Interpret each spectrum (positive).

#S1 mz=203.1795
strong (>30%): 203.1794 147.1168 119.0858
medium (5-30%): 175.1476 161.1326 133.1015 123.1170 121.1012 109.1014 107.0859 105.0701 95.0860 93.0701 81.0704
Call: The ion is C15H23+. Estimated probability 1.00. RT 10.6 min.

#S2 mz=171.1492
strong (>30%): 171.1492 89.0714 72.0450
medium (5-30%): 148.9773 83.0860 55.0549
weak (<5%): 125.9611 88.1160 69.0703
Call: C9H19N2O+; most likely C9H18N2O as [M+H]+. No structure assigned. Estimated probability 0.91. RT 10.9 min.
Possible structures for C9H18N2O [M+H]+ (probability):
3-Cyclohexyl-1,1-dimethylurea, CN(C)C(=O)NC1CCCCC1 0.28
other 0.72

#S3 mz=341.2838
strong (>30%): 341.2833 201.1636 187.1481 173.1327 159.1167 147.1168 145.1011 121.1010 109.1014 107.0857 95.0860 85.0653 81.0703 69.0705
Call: The ion is C24H37O+. Estimated probability 0.98. RT 10.6 min.

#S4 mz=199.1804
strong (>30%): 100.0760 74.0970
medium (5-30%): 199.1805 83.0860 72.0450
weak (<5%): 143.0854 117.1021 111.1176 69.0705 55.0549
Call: C11H23N2O+; most likely C11H22N2O as [M+H]+. No structure assigned. Class: Organic carbonic acids and derivatives. Estimated probability 0.96. RT 10.7 min.
Possible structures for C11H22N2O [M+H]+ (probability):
3-cyclohexyl-1,1-diethylurea, CCN(CC)C(=O)NC1CCCCC1 0.20
other 0.80

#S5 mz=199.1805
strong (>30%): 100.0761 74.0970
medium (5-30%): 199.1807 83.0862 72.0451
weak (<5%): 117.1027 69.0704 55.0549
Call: Assigned ions: 100.0761 C5H10NO+, 83.0862 C6H11+, 74.0970 C4H12N+. C11H23N2O+; most likely C11H22N2O as [M+H]+. No structure assigned. Class: Organic carbonic acids and derivatives. Estimated probability 0.96. RT 10.8 min.
Possible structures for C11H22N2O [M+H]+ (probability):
3-cyclohexyl-1,1-diethylurea, CCN(CC)C(=O)NC1CCCCC1 0.20
other 0.80

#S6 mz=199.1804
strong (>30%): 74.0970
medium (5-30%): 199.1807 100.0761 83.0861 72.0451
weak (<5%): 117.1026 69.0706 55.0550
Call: C11H23N2O+; most likely C11H22N2O as [M+H]+. No structure assigned. Class: Organic carbonic acids and derivatives. Estimated probability 0.96. RT 11.0 min.
Possible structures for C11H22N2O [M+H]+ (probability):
3-cyclohexyl-1,1-diethylurea, CCN(CC)C(=O)NC1CCCCC1 0.20
other 0.80

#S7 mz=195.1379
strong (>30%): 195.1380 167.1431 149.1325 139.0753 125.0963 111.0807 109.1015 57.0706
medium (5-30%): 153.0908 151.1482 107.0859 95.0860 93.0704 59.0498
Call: The ion is C12H19O2+. Estimated probability 1.00. RT 10.7 min.

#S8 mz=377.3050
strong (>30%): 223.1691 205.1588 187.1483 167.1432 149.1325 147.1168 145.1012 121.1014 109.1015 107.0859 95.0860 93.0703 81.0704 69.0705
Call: The ion is C24H41O3+. Estimated probability 0.99. RT 10.6 min.

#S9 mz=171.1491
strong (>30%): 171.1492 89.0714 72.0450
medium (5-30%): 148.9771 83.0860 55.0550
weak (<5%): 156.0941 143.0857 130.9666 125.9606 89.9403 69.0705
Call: Peaks explained: 89.0714 C3H9N2O+, 83.0860 C6H11+, 72.0450 C3H6NO+, 55.0550 C4H7+. C9H19N2O+; most likely C9H18N2O as [M+H]+. No structure assigned. Estimated probability 0.90. RT 10.7 min.
Possible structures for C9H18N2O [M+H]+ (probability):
3-Cyclohexyl-1,1-dimethylurea, CN(C)C(=O)NC1CCCCC1 0.28
other 0.72

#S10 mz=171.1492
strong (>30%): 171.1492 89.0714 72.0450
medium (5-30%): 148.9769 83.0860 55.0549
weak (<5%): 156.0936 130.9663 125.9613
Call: Assigned ions: 89.0714 C3H9N2O+, 83.0860 C6H11+, 72.0450 C3H6NO+, 55.0549 C4H7+. C9H19N2O+; most likely C9H18N2O as [M+H]+. No structure assigned. Estimated probability 0.91. RT 11.3 min.
Possible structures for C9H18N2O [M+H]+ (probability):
3-Cyclohexyl-1,1-dimethylurea, CN(C)C(=O)NC1CCCCC1 0.28
other 0.72

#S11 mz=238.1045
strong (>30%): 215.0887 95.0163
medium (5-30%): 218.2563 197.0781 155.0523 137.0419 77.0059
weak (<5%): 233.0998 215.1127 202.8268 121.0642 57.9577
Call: Unknown. RT 10.9 min.

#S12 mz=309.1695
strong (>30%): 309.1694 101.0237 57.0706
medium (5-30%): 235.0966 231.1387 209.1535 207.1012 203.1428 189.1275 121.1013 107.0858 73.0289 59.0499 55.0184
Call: Main product ions: 207.1012 C12H15O3+, 101.0237 C4H5O3+, 57.0706 C4H9+. The ion is C17H25O5+. Estimated probability 1.00. RT 11.2 min.

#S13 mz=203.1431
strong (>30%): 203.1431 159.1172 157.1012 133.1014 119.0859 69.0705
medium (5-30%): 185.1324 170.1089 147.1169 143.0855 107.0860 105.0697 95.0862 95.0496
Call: The ion is C14H19O+. Estimated probability 1.00. RT 11.3 min.

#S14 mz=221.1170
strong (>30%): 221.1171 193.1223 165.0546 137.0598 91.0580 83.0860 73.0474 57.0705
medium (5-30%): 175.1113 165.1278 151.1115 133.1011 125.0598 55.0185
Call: The ion is C13H17O3+. Estimated probability 1.00. RT 11.2 min.

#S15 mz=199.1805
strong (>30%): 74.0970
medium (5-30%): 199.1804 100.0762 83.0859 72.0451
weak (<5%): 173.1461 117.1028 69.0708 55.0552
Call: C11H23N2O+; most likely C11H22N2O as [M+H]+. No structure assigned. Class: Organic carbonic acids and derivatives. Estimated probability 0.96. RT 10.9 min.
Possible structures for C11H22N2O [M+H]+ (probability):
3-cyclohexyl-1,1-diethylurea, CCN(CC)C(=O)NC1CCCCC1 0.20
other 0.80

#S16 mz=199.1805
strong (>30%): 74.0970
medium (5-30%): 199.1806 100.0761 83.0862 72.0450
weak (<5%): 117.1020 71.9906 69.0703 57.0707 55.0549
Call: C11H23N2O+; most likely C11H22N2O as [M+H]+. No structure assigned. Class: Organic carbonic acids and derivatives. Estimated probability 0.96. RT 11.1 min.
Possible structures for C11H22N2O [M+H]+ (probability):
3-cyclohexyl-1,1-diethylurea, CCN(CC)C(=O)NC1CCCCC1 0.20
other 0.80

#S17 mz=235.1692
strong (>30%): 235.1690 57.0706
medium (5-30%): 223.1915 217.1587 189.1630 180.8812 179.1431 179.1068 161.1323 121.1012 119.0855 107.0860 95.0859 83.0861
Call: The ion is C15H23O2+. Estimated probability 1.00. RT 10.8 min.

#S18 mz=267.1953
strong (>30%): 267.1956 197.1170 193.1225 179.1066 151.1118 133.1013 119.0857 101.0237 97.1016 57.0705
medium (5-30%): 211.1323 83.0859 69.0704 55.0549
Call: The ion is C16H27O3+. Estimated probability 1.00. RT 11.1 min.

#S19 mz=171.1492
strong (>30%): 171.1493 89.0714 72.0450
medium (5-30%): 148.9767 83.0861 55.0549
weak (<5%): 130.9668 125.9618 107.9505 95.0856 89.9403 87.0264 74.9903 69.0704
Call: C9H19N2O+; most likely C9H18N2O as [M+H]+. No structure assigned. Estimated probability 0.90. RT 10.8 min.
Possible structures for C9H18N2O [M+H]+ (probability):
3-Cyclohexyl-1,1-dimethylurea, CN(C)C(=O)NC1CCCCC1 0.28
other 0.72

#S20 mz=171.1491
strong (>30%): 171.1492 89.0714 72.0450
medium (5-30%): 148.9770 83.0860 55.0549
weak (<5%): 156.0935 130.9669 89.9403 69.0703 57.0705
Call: Fragments: 89.0714 C3H9N2O+, 83.0860 C6H11+, 72.0450 C3H6NO+. C9H19N2O+; most likely C9H18N2O as [M+H]+. No structure assigned. Estimated probability 0.90. RT 10.9 min.
Possible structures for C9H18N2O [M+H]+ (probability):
3-Cyclohexyl-1,1-dimethylurea, CN(C)C(=O)NC1CCCCC1 0.28
other 0.72

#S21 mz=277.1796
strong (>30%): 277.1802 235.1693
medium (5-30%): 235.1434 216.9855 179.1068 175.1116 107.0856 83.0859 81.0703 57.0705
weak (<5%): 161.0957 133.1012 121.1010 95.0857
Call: Assigned ions: 235.1693 C15H23O2+, 57.0705 C4H9+. The ion is C17H25O3+. Estimated probability 0.99. RT 10.7 min.

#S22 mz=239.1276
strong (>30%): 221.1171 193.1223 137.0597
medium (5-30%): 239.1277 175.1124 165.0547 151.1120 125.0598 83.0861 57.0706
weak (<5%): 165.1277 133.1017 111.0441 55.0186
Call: C13H19O4+; most likely C13H18O4 as [M+H]+. No structure assigned. Estimated probability 0.97. RT 11.2 min.

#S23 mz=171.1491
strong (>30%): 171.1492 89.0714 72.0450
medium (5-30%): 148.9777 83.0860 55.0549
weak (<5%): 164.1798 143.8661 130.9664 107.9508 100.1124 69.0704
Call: C9H19N2O+; most likely C9H18N2O as [M+H]+. No structure assigned. Estimated probability 0.90. RT 10.6 min.
Possible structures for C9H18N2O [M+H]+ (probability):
3-Cyclohexyl-1,1-dimethylurea, CN(C)C(=O)NC1CCCCC1 0.28
other 0.72

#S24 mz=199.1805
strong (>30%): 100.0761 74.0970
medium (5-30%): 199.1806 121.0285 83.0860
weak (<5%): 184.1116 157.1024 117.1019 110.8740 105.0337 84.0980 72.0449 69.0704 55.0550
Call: C11H23N2O+; most likely C11H22N2O as [M+H]+. No structure assigned. Class: Organic carbonic acids and derivatives. Estimated probability 0.94. RT 11.2 min.
Possible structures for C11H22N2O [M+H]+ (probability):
3-cyclohexyl-1,1-diethylurea, CCN(CC)C(=O)NC1CCCCC1 0.20
other 0.80

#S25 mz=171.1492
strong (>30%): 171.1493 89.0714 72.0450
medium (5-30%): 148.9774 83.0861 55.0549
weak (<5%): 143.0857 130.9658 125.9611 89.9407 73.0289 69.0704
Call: C9H19N2O+; most likely C9H18N2O as [M+H]+. No structure assigned. Estimated probability 0.90. RT 11.0 min.
Possible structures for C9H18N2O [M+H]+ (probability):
3-Cyclohexyl-1,1-dimethylurea, CN(C)C(=O)NC1CCCCC1 0.28
other 0.72

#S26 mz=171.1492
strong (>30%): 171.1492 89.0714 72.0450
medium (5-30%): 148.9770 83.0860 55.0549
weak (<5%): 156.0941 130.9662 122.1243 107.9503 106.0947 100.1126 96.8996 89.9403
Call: C9H19N2O+; most likely C9H18N2O as [M+H]+. No structure assigned. Estimated probability 0.90. RT 11.1 min.
Possible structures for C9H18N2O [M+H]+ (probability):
3-Cyclohexyl-1,1-dimethylurea, CN(C)C(=O)NC1CCCCC1 0.28
other 0.72

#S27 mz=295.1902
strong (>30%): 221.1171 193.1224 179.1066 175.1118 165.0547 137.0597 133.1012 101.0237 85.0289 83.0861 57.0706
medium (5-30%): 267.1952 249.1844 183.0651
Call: The ion is C17H27O4+. Estimated probability 0.99. RT 11.1 min.

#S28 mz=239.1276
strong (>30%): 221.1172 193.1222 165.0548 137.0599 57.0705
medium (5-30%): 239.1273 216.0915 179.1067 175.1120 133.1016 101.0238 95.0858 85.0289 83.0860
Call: C13H19O4+; most likely C13H18O4 as [M+H]+. No structure assigned. Estimated probability 0.94. RT 11.0 min.

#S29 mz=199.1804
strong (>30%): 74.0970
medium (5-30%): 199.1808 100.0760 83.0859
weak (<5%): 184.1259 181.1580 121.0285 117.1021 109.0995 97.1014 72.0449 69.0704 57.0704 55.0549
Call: Main product ions: 100.0760 C5H10NO+, 74.0970 C4H12N+. C11H23N2O+; most likely C11H22N2O as [M+H]+. No structure assigned. Class: Organic carbonic acids and derivatives. Estimated probability 0.96. RT 11.3 min.
Possible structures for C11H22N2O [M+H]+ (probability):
3-cyclohexyl-1,1-diethylurea, CCN(CC)C(=O)NC1CCCCC1 0.20
other 0.80

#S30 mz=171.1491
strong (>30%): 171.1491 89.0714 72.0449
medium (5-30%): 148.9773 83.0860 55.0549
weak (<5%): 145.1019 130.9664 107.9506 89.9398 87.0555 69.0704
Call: Peaks explained: 89.0714 C3H9N2O+, 83.0860 C6H11+, 72.0449 C3H6NO+. C9H19N2O+; most likely C9H18N2O as [M+H]+. No structure assigned. Estimated probability 0.90. RT 11.2 min.
Possible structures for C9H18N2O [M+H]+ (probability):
3-Cyclohexyl-1,1-dimethylurea, CN(C)C(=O)NC1CCCCC1 0.28
other 0.72

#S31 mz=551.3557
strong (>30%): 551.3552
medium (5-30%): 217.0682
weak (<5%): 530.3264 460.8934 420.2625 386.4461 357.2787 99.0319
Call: Not annotated. RT 10.9 min.

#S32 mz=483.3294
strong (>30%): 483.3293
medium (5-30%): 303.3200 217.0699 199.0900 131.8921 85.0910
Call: Unassigned. RT 11.4 min.

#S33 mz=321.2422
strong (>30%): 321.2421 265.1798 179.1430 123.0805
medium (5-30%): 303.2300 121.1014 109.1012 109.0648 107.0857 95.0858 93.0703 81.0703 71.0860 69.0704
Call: Fragments: 179.1430 C12H19O+, 123.0805 C8H11O+. The ion is C20H33O3+. Estimated probability 1.00. RT 11.0 min.

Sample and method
Organism: Desmonostoc sp. PCC 7906
Acquired on: Q Exactive HF
Method: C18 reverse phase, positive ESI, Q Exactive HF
Extract: solid-phase extraction of supernatant
Material: culture supernatant (SPE)
Project: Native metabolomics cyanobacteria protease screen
